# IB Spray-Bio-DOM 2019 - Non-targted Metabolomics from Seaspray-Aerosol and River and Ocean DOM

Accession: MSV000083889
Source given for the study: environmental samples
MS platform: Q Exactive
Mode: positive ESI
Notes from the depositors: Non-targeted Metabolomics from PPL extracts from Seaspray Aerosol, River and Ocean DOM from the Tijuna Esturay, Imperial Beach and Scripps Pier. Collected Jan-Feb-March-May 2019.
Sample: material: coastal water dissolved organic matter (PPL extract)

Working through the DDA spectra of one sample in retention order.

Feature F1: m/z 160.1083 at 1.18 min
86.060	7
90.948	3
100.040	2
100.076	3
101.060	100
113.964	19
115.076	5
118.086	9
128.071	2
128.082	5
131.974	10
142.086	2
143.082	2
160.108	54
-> Likely formula C6H13N3O2 ([M+H]+, ion C6H14N3O2+). Class: Carboxylic acids and derivatives. Confidence 0.99.
Ranked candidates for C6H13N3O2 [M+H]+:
Guanidinobutyric acid methyl ester, COC(=O)CCCNC(=N)N, p=37%
delta-guanidinovaleric acid, N=C(N)NCCCCC(=O)O, p=7%
something else, p=56%

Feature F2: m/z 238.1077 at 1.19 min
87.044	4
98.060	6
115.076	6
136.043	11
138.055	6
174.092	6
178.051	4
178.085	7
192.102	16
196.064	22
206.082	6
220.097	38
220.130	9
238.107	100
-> Ion formula C12H16NO4+; adduct and structure open. Confidence 0.98.
Ranked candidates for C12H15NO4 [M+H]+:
O=C(O)CCC12CCC(=O)C=C1NC(=O)CC2, p=4%
6-(6-methoxy-3-pyridinyl)-6-oxohexanoic acid, COc1ccc(C(=O)CCCCC(=O)O)cn1, p=3%
CC1OC(=O)C(n2c(C=O)ccc2CO)C1C, p=3%
something else, p=90%

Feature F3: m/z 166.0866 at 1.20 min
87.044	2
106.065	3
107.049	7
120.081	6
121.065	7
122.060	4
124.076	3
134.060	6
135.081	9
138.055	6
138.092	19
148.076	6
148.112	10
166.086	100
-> Ion formula C9H12NO2+; adduct and structure open. Confidence 1.00.

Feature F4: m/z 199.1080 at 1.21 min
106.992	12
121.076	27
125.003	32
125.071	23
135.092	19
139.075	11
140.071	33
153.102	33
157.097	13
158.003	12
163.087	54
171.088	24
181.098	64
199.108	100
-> Likely formula C9H14N2O3 ([M+H]+, ion C9H15N2O3+). Confidence 0.78.
Ranked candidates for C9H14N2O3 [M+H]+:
2-Methyl-3-(2',3',4'-trihydroxybutyl)pyrazine, Cc1nccnc1CC(O)C(O)CO, p=12%
something else, p=88%

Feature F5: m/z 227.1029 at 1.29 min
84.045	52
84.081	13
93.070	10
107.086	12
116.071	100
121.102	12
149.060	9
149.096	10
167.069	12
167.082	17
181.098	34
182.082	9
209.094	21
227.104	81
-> Likely formula C10H14N2O4 ([M+H]+, ion C10H15N2O4+). Class: Carboxylic acids and derivatives. Confidence 0.83.

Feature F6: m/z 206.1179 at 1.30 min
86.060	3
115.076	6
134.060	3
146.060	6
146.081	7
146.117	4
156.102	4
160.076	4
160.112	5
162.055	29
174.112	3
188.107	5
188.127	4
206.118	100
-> Ion formula C12H16NO2+; adduct and structure open. Confidence 0.96.

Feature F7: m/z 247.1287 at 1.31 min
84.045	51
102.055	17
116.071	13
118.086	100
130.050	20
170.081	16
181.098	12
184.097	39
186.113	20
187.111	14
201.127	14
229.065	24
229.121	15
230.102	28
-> Formula C10H18N2O5 ([M+H]+), rings plus double bonds: 3. No structure assigned.

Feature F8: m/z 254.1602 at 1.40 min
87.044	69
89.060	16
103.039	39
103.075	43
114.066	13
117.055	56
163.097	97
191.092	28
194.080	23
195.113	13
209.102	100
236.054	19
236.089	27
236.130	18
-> Likely formula C10H20O6 ([M+NH4]+, ion C10H24NO6+). Confidence 0.96.

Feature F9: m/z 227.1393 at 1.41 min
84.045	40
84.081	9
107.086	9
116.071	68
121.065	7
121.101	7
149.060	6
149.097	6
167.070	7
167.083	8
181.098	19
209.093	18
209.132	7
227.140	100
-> Likely formula C11H18N2O3 ([M+H]+, ion C11H19N2O3+). Confidence 0.89.

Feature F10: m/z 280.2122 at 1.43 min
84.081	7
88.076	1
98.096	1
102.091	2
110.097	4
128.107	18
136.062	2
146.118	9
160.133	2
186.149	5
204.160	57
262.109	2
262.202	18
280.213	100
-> Likely formula C13H29NO5 ([M+H]+, ion C13H30NO5+). Confidence 0.92.

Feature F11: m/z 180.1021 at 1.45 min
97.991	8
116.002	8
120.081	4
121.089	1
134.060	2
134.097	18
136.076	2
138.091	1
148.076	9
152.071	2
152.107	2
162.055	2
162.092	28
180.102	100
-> Likely formula C10H13NO2 ([M+H]+, ion C10H14NO2+). Confidence 0.94.
Ranked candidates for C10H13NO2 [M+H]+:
fusaric acid, CCCCc1ccc(C(=O)O)nc1, p=20%
3-(5-ethyl-2-pyridinyl)propanoic acid, CCc1ccc(CCC(=O)O)nc1, p=4%
something else, p=76%

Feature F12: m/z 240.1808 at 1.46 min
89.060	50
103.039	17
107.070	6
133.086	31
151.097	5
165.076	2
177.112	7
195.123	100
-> Likely formula C10H22O5 ([M+NH4]+, ion C10H26NO5+). Confidence 0.94.
Ranked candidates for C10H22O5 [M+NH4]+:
3,6,9,12-Tetraoxatetradecan-1-ol, CCOCCOCCOCCOCCO, p=43%
something else, p=57%

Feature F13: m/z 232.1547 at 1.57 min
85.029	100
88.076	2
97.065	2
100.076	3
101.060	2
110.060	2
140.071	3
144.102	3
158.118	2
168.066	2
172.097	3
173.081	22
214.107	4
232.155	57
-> Level 3: CAR 4:0 | C11H21NO4 | [M+H]+. Branching and the place of the chain on the backbone are not determined.

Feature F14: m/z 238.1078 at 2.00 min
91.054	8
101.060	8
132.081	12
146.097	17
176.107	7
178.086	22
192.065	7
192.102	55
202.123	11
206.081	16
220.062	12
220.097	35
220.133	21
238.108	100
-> Likely formula C12H15NO4 ([M+H]+, ion C12H16NO4+). Confidence 0.94.

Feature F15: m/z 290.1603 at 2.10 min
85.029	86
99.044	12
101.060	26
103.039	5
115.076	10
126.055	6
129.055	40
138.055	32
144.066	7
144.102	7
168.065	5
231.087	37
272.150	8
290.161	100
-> Level 3: CAR 6:1;O2 | C13H23NO6 | [M+H]+.

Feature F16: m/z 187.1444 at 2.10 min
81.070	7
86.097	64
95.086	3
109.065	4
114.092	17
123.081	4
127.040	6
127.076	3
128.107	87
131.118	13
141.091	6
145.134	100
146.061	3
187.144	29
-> Putatively N-(5-acetamidopentyl)acetamide (C9H18N2O2, [M+H]+): CC(=O)NCCCCCNC(C)=O

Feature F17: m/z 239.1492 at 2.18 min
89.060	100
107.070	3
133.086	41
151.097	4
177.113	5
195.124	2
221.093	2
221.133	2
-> Ion formula C10H23O6+; adduct and structure open. Possibly formed in the source. Confidence 1.00.

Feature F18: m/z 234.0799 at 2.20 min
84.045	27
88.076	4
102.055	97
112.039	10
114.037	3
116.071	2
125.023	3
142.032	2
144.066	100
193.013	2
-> Ion formula C9H16NO4S+; adduct and structure open. Confidence 0.98.

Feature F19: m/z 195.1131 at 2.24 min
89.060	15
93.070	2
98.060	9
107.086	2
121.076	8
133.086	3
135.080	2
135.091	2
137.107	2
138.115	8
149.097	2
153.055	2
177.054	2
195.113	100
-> Ion formula C10H15N2O2+; adduct and structure open. Confidence 0.99.

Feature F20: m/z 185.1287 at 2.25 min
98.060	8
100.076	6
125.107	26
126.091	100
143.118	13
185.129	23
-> Ion formula C9H17N2O2+; adduct and structure open. Confidence 1.00.

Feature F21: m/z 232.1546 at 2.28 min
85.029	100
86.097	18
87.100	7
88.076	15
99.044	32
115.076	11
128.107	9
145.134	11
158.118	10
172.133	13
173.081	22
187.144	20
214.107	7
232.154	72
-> [M+H]+ of CAR 4:0, C11H21NO4 (rule-based lipid annotation).

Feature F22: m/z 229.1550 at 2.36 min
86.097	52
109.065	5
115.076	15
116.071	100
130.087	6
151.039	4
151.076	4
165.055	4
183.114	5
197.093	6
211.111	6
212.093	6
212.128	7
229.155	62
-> Likely formula C11H20N2O3 ([M+H]+, ion C11H21N2O3+). Class: Carboxylic acids and derivatives. Confidence 0.98.
Ranked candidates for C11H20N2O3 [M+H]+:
Leucylproline, CC(C)CC(N)C(=O)N1CCCC1C(=O)O, p=7%
H-Ile-Pro-OH, CCC(C)C(N)C(=O)N1CCCC1C(=O)O, p=4%
something else, p=89%

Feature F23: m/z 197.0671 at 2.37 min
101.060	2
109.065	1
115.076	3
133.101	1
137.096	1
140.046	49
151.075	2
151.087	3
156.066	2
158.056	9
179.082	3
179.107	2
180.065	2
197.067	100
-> Likely formula C7H8N4O3 ([M+H]+, ion C7H9N4O3+). Confidence 0.98.
Ranked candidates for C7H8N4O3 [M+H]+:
1,7-dimethyluric acid, Cn1c(=O)[nH]c2[nH]c(=O)n(C)c2c1=O, p=16%
something else, p=84%

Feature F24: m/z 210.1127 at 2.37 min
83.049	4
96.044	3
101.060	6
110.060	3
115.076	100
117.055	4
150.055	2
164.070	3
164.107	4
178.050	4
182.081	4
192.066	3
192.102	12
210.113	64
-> Ion formula C11H16NO3+; adduct and structure open. Confidence 1.00.

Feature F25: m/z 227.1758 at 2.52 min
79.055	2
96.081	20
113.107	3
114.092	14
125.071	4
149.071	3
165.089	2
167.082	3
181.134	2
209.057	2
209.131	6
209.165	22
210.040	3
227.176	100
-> Ion formula C12H23N2O2+; adduct and structure open. Confidence 1.00.

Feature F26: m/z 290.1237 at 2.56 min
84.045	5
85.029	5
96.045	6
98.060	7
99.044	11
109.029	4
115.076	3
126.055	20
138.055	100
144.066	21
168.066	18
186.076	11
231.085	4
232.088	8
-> Ion formula C12H20NO7+; adduct and structure open. Class: Organooxygen compounds. Confidence 1.00.

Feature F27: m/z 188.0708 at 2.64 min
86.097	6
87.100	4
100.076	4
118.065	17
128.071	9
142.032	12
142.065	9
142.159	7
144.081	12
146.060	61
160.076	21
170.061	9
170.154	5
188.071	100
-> Ion formula C11H10NO2+; adduct and structure open. Possibly formed in the source. Confidence 1.00.

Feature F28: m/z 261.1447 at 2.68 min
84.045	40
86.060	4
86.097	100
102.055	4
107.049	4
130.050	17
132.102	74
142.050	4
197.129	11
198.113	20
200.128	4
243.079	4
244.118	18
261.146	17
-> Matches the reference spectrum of gamma-Glutamylleucine. Formula C11H20N2O5, ion [M+H]+, structure O=C(O)C(N)CCC(O)=NC(CC(C)C)C(=O)O. A positional isomer or stereoisomer could give the same spectrum.

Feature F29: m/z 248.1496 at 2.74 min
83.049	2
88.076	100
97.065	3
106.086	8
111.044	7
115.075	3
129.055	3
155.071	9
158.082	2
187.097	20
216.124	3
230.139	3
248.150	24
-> Likely formula C11H21NO5 ([M+H]+, ion C11H22NO5+). Confidence 0.97.
Ranked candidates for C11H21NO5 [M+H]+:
7-[bis(2-hydroxyethyl)amino]-7-oxoheptanoic acid, O=C(O)CCCCCC(=O)N(CCO)CCO, p=8%
O=C(O)CCCCCC(=O)OCCNCCO (in silico), p=6%
something else, p=86%

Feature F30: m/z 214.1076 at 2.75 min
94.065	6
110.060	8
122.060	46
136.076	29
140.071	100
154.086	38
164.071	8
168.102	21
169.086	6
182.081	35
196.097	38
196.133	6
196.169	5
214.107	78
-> Likely formula C10H15NO4 ([M+H]+, ion C10H16NO4+). Confidence 0.88.
